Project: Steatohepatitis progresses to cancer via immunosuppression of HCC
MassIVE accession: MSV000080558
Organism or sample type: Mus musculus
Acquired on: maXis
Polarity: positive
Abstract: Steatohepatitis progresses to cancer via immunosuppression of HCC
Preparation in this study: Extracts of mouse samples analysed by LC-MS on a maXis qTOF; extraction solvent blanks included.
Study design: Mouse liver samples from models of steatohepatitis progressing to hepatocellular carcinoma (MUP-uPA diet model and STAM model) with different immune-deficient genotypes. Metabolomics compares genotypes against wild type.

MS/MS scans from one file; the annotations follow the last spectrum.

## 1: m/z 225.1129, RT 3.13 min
dominant | 137.0969 [C9H13O+ (loss of C3H4O3)] 161.0967 [C11H13O+ (loss of CH2O2 + H2O)] 165.0916 [C10H13O2+ (loss of C2H4O2)] 189.0919 [C12H13O2+ (loss of 2 H2O)] 207.1018 [C12H15O3+ (loss of H2O)] 225.1147 [precursor]
intermediate | 107.0479 109.1034 133.1038 143.0871 147.0816 [C10H11O+ (loss of C2H6O3)] 149.1019 159.0828 162.0986 166.0977 179.1046 208.1110 216.1405
minor | 95.0480 [C6H7O+ (loss of C6H10O3)] 99.0449 [C5H7O2+ (loss of C7H10O2)] 108.0499 119.0847 138.1020 148.0839 159.9703 163.1022 197.1194 204.1373
## 2: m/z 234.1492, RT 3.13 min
dominant | 201.1152 [C13H15NO+•] 216.1395 [C14H18NO+ (loss of H2O)] 234.1514 [precursor]
intermediate | 145.0888 [C10H11N+•] 156.0865 162.0560 [C9H8NO2+ (loss of C5H12)] 172.0796 173.0819 186.0958 188.1075 [C12H14NO+ (loss of C2H6O)] 188.1365 202.1215 217.1426
minor | 131.0472 134.0585 138.0710 149.0425 157.0869 157.1040 159.1102 163.0589 171.1131 174.0921 187.0412 212.0910 215.1215 215.1522 216.0818
## 3: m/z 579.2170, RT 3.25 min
dominant | 144.0826 [C7H11FNO+] 151.0379 [C6H9F2S+] 436.1442 579.2171 [precursor]
intermediate | 85.0296 [C4H5O2+] 117.0741 [C6H13S+] 137.0632 [C5H13O2S+] 141.0711 152.0414 165.0936 179.0669 [C11H9F2+] 181.0466 [C10H7F2O+] 200.0997 209.0793 213.1261 228.1006 [C14H14NO2+] 236.1158 262.1608 271.0590 283.1017 318.1185 325.1729 336.1241 338.0581 484.2548 [C31H33FN2O2+•] 576.2565 576.3160 577.2911
## 4: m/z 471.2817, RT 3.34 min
dominant | 86.0962 [C5H12N+] 225.1259 243.1353 [C11H19N2O4+] 328.2238 [C16H30N3O4+ (loss of C6H9NO3)] 356.2172 [C17H30N3O5+ (loss of C5H9NO2)] 471.2830 [precursor]
intermediate | 81.0706 [C6H9+] 116.0715 [C5H10NO2+] 138.0633 156.0698 175.1136 215.1432 [C15H19O+] 225.0751 [C11H13O5+] 226.1288 244.1319 247.0882 [C16H11N2O+] 291.0764 357.2246 [C17H31N3O5+•] 425.2278 [C21H33N2O7+ (loss of CH6N2)] 430.7129 433.1549 450.1956 452.2655 456.1972 468.2346 468.3029 469.2267 469.2958
## 5: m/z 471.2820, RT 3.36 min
dominant | 86.0960 [C5H12N+] 225.1216 243.1342 [C11H19N2O4+] 356.2195 [C17H30N3O5+ (loss of C5H9NO2)]
intermediate | 116.0701 [C5H10NO2+] 229.1553 [C11H21N2O3+] 244.1360 328.2233 [C16H30N3O4+ (loss of C6H9NO3)] 357.2263 468.2382 469.1990 469.2567
minor | 129.1028 141.0710 154.0514 156.0768 183.1497 197.1365 215.1373 230.1561 271.0565 291.0797 327.1414 457.7955 468.3072 468.7835 469.1116 469.3030
## 6: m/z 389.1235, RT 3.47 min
dominant | 137.0601 [C8H9O2+] 325.1074 [C19H17O5+ (loss of CH2O2 + H2O)] 353.1024 [C20H17O6+ (loss of 2 H2O)]
intermediate | 151.0410 178.0643 201.0544 [C12H9O3+ (loss of C8H12O5)] 217.0496 [C12H9O4+ (loss of C8H12O4)] 222.0697 230.1433 233.0586 234.0637 237.0875 250.0635 261.1605 264.0779 265.0829 279.0661 [C17H11O4+ (loss of C3H10O4)] 292.0749 293.0821 [C18H13O4+ (loss of C2H8O4)] 297.1159 307.0976 [C19H15O4+ (loss of CH6O4)] 327.1272 335.0918 [C20H15O5+ (loss of 3 H2O)] 343.1159 [C19H19O6+ (loss of CH2O2)] 354.1067 355.1202 371.1139 [C20H19O7+ (loss of H2O)] 387.1981
## 7: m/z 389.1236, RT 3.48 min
dominant | 137.0604 [C8H9O2+] 353.1017 [C20H17O6+ (loss of 2 H2O)] 354.1052
intermediate | 293.0806 [C18H13O4+ (loss of C2H8O4)] 307.0965 [C19H15O4+ (loss of CH6O4)] 325.1068 [C19H17O5+ (loss of CH2O2 + H2O)] 327.1249 [C19H19O5+ (loss of CH2O3)] 343.1168 [C19H19O6+ (loss of CH2O2)] 355.1149 371.1113 [C20H19O7+ (loss of H2O)]
minor | 116.0708 122.0348 138.0640 143.0476 151.0418 186.0308 201.0545 205.0674 217.0522 233.0608 265.0870 292.0719 310.0834 326.1092 335.0915 [C20H15O5+ (loss of 3 H2O)] 344.1182 345.1289 387.1823
## 8: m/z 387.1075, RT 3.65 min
dominant | 319.0594 [C19H11O5+ (loss of CH8O3)] 323.0907 [C19H15O5+ (loss of CH2O2 + H2O)] 351.0871 [C20H15O6+ (loss of 2 H2O)] 352.0925
intermediate | 259.0376 262.0645 [C17H10O3+•] 263.0715 [C17H11O3+ (loss of C3H8O5)] 276.0397 279.0644 [C17H11O4+ (loss of C3H8O4)] 287.0332 290.0614 304.0355 307.0591 [C18H11O5+ (loss of C2H8O3)] 369.1029 385.2350
minor | 185.1314 231.0469 248.0442 277.0425 288.0414 291.0664 292.0759 293.0455 [C17H9O5+ (loss of C3H10O3)] 308.0703 320.0636 351.0428 353.0974 385.1833

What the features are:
1 (225.1129): The ion is C12H17O4+.
2 (234.1492): The ion is C14H20NO2+.
3 (579.2170): Formula only (level 4): C32H32F2N2O4S, [M+H]+.
4 (471.2817): Likely formula C22H38N4O7 ([M+H]+, ion C22H39N4O7+).
5 (471.2820): Likely formula C22H38N4O7 ([M+H]+, ion C22H39N4O7+).
6 (389.1235): Likely formula C20H20O8 ([M+H]+, ion C20H21O8+).
Possible structures for C20H20O8 [M+H]+ (probability): 0.18 COc1cc(C2OC(O)C3C(c4ccc(O)c(OC)c4)OC(=O)C23)ccc1O | 0.06 COc1cc(C2C(C(=O)O)C(C(=O)O)C2c2ccc(O)c(OC)c2)ccc1O | 0.03 COc1cc(C2Oc3c(OC)cc(C=CC(=O)O)cc3C2C(O)O)ccc1O | 0.03 COc1cc(C=C(C(=O)O)C(Cc2ccc(O)c(OC)c2)C(=O)O)ccc1O (in silico) | 0.70 other
7 (389.1236): Likely formula C20H20O8 ([M+H]+, ion C20H21O8+).
Possible structures for C20H20O8 [M+H]+ (probability): 0.18 COc1cc(C2OC(O)C3C(c4ccc(O)c(OC)c4)OC(=O)C23)ccc1O | 0.06 COc1cc(C2C(C(=O)O)C(C(=O)O)C2c2ccc(O)c(OC)c2)ccc1O | 0.03 COc1cc(C2Oc3c(OC)cc(C=CC(=O)O)cc3C2C(O)O)ccc1O | 0.03 COc1cc(C=C(C(=O)O)C(Cc2ccc(O)c(OC)c2)C(=O)O)ccc1O (in silico) | 0.70 other
8 (387.1075): Likely formula C20H18O8 ([M+H]+, ion C20H19O8+).
Possible structures for C20H18O8 [M+H]+ (probability): 0.12 Diferulic acid, COc1cc(C=CC(=O)O)cc(-c2cc(C=CC(=O)O)cc(OC)c2O)c1O | 0.07 DCA-CC, COc1cc(C2Oc3c(OC)cc(C=CC(=O)O)cc3C2C(=O)O)ccc1O | 0.05 COc1cc(C=CC(=O)O)cc(-c2c(C=CC(=O)O)ccc(O)c2OC)c1O | 0.03 COc1cc(C=C(C(=O)O)c2c(C=CC(=O)O)ccc(OC)c2O)ccc1O | 0.73 other
